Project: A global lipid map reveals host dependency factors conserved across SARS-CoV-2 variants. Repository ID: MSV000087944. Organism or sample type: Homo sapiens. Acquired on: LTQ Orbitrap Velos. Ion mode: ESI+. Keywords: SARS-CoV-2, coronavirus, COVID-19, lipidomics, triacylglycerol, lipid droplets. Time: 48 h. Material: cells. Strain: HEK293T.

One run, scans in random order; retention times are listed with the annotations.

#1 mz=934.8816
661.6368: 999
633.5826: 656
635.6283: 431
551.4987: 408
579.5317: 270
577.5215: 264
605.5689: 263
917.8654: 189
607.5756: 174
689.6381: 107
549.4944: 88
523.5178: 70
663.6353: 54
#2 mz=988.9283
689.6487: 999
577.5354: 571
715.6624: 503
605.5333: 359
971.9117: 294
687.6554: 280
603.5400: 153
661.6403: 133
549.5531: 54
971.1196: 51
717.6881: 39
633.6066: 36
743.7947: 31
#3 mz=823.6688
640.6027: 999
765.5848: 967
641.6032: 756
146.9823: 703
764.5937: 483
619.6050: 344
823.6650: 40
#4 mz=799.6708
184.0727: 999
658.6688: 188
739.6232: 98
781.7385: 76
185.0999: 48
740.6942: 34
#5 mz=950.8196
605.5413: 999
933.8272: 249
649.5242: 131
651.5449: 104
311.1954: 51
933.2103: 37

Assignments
1 (934.8816): Composition C59H116NO6+; not identified further. Likely class: Glycerolipids. (p = 0.97). tR 29.6 min.
2 (988.9283): Fragments: 715.6624 C47H87O4+, 689.6487 C45H85O4+. Composition C63H122NO6+; not identified further. Likely class: Glycerolipids. (p = 1.00). tR 30.0 min.
3 (823.6688): Ion C46H93N2NaO6P+, likely [M+Na]+ of C46H93N2O6P; structure open. Likely class: Sphingolipids. tR 24.1 min.
4 (799.6708): [M+H]+ of SM 41:2;O2, C46H91N2O6P (rule-based lipid annotation). Sum composition; the individual chains are not resolved. tR 22.9 min.
5 (950.8196): Composition C61H108NO6+; not identified further. Likely class: Glycerolipids. (p = 0.98). tR 28.0 min.
